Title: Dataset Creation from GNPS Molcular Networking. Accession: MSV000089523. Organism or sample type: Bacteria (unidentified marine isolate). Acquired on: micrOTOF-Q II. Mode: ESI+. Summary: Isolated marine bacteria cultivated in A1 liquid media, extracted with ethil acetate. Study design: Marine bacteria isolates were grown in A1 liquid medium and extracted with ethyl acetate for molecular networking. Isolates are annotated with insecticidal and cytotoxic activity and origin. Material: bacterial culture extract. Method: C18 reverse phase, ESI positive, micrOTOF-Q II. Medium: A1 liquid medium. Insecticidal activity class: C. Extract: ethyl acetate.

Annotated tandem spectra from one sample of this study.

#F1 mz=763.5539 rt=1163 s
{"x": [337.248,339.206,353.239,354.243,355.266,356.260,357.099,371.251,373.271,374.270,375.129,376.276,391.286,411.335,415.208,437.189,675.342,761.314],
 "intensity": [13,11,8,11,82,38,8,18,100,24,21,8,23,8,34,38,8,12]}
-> Ion formula C48H75O7+; adduct and structure open. This ion alone may not settle the call.

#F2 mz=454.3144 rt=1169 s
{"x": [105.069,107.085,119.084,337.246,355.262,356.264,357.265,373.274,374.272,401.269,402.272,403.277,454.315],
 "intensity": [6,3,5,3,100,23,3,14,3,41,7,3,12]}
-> Main product ions: 401.269 C25H37O4+, 373.274 C24H37O3+, 355.262 C24H35O2+, 119.084 C9H11+, 105.069 C8H9+. Ion C25H44NO6+, likely [M+NH4]+ of C25H40O6; structure open.
Chance of each structure for C25H40O6 [M+NH4]+: CC(CCC(=O)O)C1CCC2C3C(O)CC4CC(OC=O)CCC4(C)C3CC(O)C12C (in silico) 0.08; CC(CC(C(=O)O)C(=O)O)C1CCC2C3CCC4CC(O)CCC4(C)C3CC(O)C12C 0.06; something else 0.86

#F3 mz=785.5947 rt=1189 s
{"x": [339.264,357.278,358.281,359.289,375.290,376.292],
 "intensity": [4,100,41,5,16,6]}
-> Fragments: 375.290 C24H39O3+, 359.289 C24H39O2+, 357.278 C24H37O2+. Ion formula C48H81O8+; adduct and structure open.
Chance of each structure for C24H40O4 [2M+H]+: ChenoDeoxyCholic acid, CC(CCC(=O)O)C1CCC2C3C(O)CC4CC(O)CCC4(C)C3CCC12C 0.30; Hyodeoxycholic acid, CC(CCC(=O)O)C1CCC2C3CC(O)C4CC(O)CCC4(C)C3CCC12C 0.06; something else 0.64

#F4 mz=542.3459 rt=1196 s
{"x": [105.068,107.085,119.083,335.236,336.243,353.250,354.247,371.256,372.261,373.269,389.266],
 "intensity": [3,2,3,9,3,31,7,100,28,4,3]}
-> Fragment formulas: 373.269 C24H37O3+, 371.256 C24H35O3+, 353.250 C24H33O2+, 335.236 C24H31O+. Ion C32H48NO6+, likely [M+NH4]+ of C32H44O6; structure open.

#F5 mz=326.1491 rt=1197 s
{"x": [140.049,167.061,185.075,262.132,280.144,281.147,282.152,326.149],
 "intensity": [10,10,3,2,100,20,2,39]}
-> Fragments: 280.144 C17H18N3O+, 167.061 C11H7N2+, 140.049 C10H6N+. Ion C18H20N3O3+, likely [M+H]+ of C18H19N3O3; structure open.
Chance of each structure for C18H19N3O3 [M+H]+: CC(C)CC(NC(=O)c1cc2c(cn1)[nH]c1ccccc12)C(=O)O 0.09; CCC(C)C(NC(=O)c1cc2c(cn1)[nH]c1ccccc12)C(=O)O 0.05; something else 0.86

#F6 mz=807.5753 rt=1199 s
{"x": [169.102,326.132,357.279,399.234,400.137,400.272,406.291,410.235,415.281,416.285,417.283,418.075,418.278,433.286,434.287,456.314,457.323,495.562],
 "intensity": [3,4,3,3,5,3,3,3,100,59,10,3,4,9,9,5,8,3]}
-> Ion formula C48H80NaO8+; adduct and structure open.

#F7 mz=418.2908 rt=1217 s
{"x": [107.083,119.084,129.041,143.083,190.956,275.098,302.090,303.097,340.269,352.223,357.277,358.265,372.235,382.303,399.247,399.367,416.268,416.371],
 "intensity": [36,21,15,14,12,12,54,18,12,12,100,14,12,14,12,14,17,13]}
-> No confident match or formula.

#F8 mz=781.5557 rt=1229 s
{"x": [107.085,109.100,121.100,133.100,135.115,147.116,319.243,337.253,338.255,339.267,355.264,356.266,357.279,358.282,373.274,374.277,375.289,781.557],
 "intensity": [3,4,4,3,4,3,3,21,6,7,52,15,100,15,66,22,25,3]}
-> Ion formula C48H77O8+; adduct and structure open.

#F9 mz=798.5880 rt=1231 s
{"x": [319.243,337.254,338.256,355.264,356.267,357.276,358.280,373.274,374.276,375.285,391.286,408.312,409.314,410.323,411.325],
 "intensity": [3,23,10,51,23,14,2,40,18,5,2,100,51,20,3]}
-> Ion formula C48H80NO8+; adduct and structure open. This ion alone may not settle the call.

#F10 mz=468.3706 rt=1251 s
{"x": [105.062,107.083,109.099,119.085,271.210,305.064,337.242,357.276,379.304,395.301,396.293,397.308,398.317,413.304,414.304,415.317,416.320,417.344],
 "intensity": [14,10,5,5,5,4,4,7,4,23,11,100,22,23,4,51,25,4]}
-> Assigned ions: 415.317 C27H43O3+, 397.308 C27H41O2+. Ion formula C27H50NO5+; adduct and structure open.

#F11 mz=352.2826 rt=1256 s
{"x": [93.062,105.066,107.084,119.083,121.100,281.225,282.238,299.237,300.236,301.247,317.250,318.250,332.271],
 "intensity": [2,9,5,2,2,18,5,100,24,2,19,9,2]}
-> Fragment formulas: 317.250 C21H33O2+, 299.237 C21H31O+, 281.225 C21H29+, 107.084 C8H11+. Ion formula C21H38NO3+; adduct and structure open.
Chance of each structure for C21H34O3 [M+NH4]+: CC(=O)C1CCC2C3CC(O)C4CC(O)CCC4(C)C3CCC12C 0.30; 5alpha-pregnan-3alpha,11beta-diol-20-one, CC(=O)C1CCC2C3CCC4CC(O)CCC4(C)C3C(O)CC12C 0.23; 3alpha,12alpha-Dihydroxy-5beta-pregnan-20-one, CC(=O)C1CCC2C3CCC4CC(O)CCC4(C)C3CC(O)C12C 0.05; 3beta,14beta-dihydroxy-5beta-pregnane-20-one, CC(=O)C1CCC2(O)C3CCC4CC(O)CCC4(C)C3CCC12C 0.03; CC(=O)C1CCC2C3C(O)CC4CC(O)CCC4(C)C3CCC12C 0.03; something else 0.36

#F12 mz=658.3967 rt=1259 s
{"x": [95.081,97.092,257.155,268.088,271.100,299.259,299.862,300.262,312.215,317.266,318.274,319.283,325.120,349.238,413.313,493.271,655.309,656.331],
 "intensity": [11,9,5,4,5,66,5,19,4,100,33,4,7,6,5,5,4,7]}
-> Main product ions: 325.120 C23H17O2+, 319.283 C18H39O4+, 317.266 C18H37O4+, 312.215 C17H30NO4+, 271.100 C9H19O9+. Ion formula C30H60NO14+; adduct and structure open.

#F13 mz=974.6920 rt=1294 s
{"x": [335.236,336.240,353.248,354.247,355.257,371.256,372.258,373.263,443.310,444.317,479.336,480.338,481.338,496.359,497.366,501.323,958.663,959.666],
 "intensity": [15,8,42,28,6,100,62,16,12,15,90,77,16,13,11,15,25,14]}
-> Ion C56H96NO12+, likely [2M+NH4]+ of C28H46O6; structure open. Class: Steroids and steroid derivatives. This ion alone may not settle the call.

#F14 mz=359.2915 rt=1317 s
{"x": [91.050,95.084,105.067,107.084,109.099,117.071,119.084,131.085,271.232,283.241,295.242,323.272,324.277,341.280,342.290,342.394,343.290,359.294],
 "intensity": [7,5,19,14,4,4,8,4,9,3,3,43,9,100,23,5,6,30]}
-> Ion formula C24H39O2+; adduct and structure open.

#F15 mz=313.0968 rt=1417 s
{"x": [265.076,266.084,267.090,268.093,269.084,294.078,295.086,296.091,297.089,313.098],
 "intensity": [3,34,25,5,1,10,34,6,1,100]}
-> Main product ions: 295.086 C20H11N2O+, 267.090 C19H11N2+. Ion C20H13N2O2+, likely [M+H]+ of C20H12N2O2; structure open.
Chance of each structure for C20H12N2O2 [M+H]+: 5,8-dihydroquinolino[4,3-b]acridine-6,13-dione, O=c1c2ccccc2[nH]c2cc3c(=O)[nH]c4ccccc4c3cc12 0.19; 5,12-dihydroquinolino[4,3-j]phenanthridine-6,13-dione, O=c1[nH]c2ccccc2c2cc3c(=O)[nH]c4ccccc4c3cc12 0.13; O=c1[nH]c2ccccc2c2c1c(=O)[nH]c1c3ccccc3ccc12 0.10; Quinacridone, O=c1c2ccccc2[nH]c2cc3c(=O)c4ccccc4[nH]c3cc12 0.07; 5,13-dihydroquinolino[2,3-a]acridine-8,14-dione, O=c1c2ccccc2[nH]c2c1ccc1[nH]c3ccccc3c(=O)c12 0.04; something else 0.47

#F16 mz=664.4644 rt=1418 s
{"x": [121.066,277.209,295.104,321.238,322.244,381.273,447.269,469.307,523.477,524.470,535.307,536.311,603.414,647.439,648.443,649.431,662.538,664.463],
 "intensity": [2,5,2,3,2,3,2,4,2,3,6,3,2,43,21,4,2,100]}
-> Fragment formulas: 647.439 C34H63O11+, 535.307 C26H47O11+. Ion C34H66NO11+, likely [M+NH4]+ of C34H62O11; structure open.
Chance of each structure for C34H62O11 [M+NH4]+: Oxtoxynol-10, CC(C)(C)CC(C)(C)c1ccc(OCCOCCOCCOCCOCCOCCOCCOCCOCCOCCO)cc1 0.48; CCCCCC(C)(C)c1ccc(OCCOCCOCCOCCOCCOCCOCCOCCOCCOCCO)cc1 0.07; CCCCCCCCc1ccc(OCCOCCOCCOCCOCCOCCOCCOCCOCCOCCO)cc1 0.04; CCCCCCCCc1ccccc1OCCOCCOCCOCCOCCOCCOCCOCCOCCOCCO 0.04; something else 0.37

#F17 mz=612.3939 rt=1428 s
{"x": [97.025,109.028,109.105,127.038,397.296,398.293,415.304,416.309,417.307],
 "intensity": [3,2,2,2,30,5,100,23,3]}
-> Ion C29H58NO12+, likely [M+NH4]+ of C29H54O12; structure open.

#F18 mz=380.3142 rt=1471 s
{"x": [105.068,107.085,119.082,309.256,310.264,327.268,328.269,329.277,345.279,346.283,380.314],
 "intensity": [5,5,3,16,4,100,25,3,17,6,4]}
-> Peaks explained: 345.279 C23H37O2+, 327.268 C23H35O+, 309.256 C23H33+, 107.085 C8H11+. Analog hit: ChenoDeoxyCholic acid | CC(CCC(=O)O)C1CCC2C3C(O)CC4CC(O)CCC4(C)C3CCC12C | [M+NH4]+ | delta -30.0106 | -CH2O. Formula C23H38O3, [M+NH4]+. The formula is firmer than the structure.

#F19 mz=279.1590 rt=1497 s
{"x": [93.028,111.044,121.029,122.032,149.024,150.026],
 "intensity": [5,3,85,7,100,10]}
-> Peaks explained: 149.024 C8H5O3+, 121.029 C7H5O2+, 111.044 C6H7O2+. Putatively Dibutyl phthalate (C16H22O4, [M+H]+): C(CC)COC(=O)c1ccccc1C(=O)OCCCC Could also be Diisobutyl phthalate (CC(C)COC(=O)c1ccccc1C(=O)OCC(C)C).

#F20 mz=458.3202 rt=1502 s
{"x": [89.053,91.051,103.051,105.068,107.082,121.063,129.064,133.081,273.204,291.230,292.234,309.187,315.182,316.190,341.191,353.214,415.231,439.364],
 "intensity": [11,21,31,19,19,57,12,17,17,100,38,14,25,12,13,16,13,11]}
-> No annotation.
